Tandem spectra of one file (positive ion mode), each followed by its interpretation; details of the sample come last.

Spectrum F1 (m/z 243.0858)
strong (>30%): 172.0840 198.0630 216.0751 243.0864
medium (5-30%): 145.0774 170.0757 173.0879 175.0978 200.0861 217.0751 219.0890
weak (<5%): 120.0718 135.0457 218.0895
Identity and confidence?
[M+H]+ of lumichrome (C12H10N4O2); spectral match. Cc1cc2nc3[nH]c(=O)[nH]c(=O)c3nc2cc1C. Eluted at 3.4 min.
Annotated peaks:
- m/z 216.0751 C11H10N3O2+
- m/z 243.0864 C12H11N4O2+ (precursor)

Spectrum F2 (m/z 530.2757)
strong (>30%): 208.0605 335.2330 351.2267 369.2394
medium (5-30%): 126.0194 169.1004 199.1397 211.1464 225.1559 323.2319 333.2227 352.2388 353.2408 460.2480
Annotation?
Likely formula C26H43NO8S ([M+H]+, ion C26H44NO8S+). Confidence 0.92. Eluted at 3.9 min.
Candidates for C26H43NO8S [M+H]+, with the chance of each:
- CC(C=CC(=O)NCCS(=O)(=O)O)C1CCC2C3C(O)C(O)C4CC(O)CCC4(C)C3CC(O)C12C: 30%
- CC(CCC(=O)NCCS(=O)(=O)O)C1CCC2C3C(O)CC4CC(O)CCC4(C)C3C(=O)C(O)C12C (in silico): 4%
- other: 66%
Annotated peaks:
- m/z 169.1004 C13H13+
- m/z 211.1464 C16H19+
- m/z 335.2330 C24H31O+
- m/z 351.2267 C24H31O2+
- m/z 369.2394 C24H33O3+

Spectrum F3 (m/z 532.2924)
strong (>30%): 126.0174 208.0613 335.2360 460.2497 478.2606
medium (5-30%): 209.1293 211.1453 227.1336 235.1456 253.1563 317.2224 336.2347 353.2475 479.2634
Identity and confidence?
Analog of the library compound (CC(CCC(=O)NCCS(=O)(=O)O)C1CCC2C3C(O)CC4CC(=O)CCC4(C)C3CC(O)C12C); mass difference +18.0106, +H2O. That gives C26H46NO8S+. Treat the relationship as a lead only. Eluted at 4.0 min.
Annotated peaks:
- m/z 126.0174 C5H4NO3+
- m/z 208.0613 C7H14NO4S+
- m/z 211.1453 C16H19+
- m/z 235.1456 C18H19+
- m/z 253.1563 C18H21O+
- m/z 317.2224 C24H29+
- m/z 353.2475 C21H37O2S+
- m/z 460.2497 C26H38NO4S+
- m/z 478.2606 C26H40NO5S+

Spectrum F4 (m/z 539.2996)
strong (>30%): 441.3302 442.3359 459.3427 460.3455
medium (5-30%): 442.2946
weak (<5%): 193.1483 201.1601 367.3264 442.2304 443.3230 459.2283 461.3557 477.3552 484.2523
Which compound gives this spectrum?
Likely formula C27H48O7S ([M+Na]+, ion C27H48NaO7S+). Likely class: Steroids and steroid derivatives. Confidence 0.95. Eluted at 5.4 min.
Annotated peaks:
- m/z 441.3302 C27H46NaO3+
- m/z 459.3427 C27H48NaO4+

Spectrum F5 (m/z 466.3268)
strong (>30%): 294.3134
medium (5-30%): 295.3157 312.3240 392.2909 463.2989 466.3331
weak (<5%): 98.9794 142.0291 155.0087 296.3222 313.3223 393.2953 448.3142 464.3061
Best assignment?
Likely formula C23H48NO6P ([M+H]+, ion C23H49NO6P+). Confidence 0.98. Eluted at 6.6 min.
Candidates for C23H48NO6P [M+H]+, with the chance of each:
- CCCCCCCCC=CCCCCCCCCNCCOP(=O)(O)OCC(O)CO (in silico): 9%
- other: 91%
Annotated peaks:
- m/z 155.0087 C3H8O5P+
- m/z 294.3134 C20H40N+
- m/z 312.3240 C20H42NO+
- m/z 392.2909 C20H43NO4P+

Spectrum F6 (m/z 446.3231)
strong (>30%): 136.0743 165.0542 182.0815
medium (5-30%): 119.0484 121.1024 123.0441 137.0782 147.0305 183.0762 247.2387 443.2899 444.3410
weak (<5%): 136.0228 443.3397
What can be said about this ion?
Ion formula C27H44NO4+; adduct and structure open. Confidence 1.00. Eluted at 7.0 min.
Annotated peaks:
- m/z 119.0484 C8H7O+
- m/z 123.0441 C7H7O2+
- m/z 136.0743 C8H10NO+
- m/z 147.0305 C8H5NO2+•
- m/z 165.0542 C9H9O3+
- m/z 247.2387 C18H31+

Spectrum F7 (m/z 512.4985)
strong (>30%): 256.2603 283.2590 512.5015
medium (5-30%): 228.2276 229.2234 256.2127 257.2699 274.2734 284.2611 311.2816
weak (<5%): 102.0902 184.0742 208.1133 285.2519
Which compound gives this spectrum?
Ion formula C32H66NO3+; adduct and structure open. Confidence 0.99. Eluted at 7.6 min.
Annotated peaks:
- m/z 256.2603 C16H34NO+
- m/z 274.2734 C16H36NO2+
- m/z 283.2590 C18H35O2+
- m/z 512.5015 C32H66NO3+ (precursor)

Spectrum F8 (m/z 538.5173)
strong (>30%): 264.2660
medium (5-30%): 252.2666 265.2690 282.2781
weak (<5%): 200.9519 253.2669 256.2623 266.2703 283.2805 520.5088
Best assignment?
Cer 18:1;O2/16:0, C34H67NO3, [M+H]+; ceramide by its class-specific fragments. Eluted at 9.4 min.
Annotated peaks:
- m/z 252.2666 C17H34N+
- m/z 264.2660 C18H34N+
- m/z 282.2781 C18H36NO+

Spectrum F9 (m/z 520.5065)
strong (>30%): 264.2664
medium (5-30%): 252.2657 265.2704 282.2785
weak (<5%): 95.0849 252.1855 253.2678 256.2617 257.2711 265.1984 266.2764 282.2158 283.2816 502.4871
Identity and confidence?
Head-group and chain ions give ceramide: Cer 18:1;O2/16:0, C34H67NO3, [M+H-H2O]+. Eluted at 9.4 min.
Annotated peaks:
- m/z 252.2657 C17H34N+
- m/z 256.2617 C16H34NO+
- m/z 264.2664 C18H34N+
- m/z 282.2785 C18H36NO+

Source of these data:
Source given for the study: animalia
MS platform: maXis
Preparation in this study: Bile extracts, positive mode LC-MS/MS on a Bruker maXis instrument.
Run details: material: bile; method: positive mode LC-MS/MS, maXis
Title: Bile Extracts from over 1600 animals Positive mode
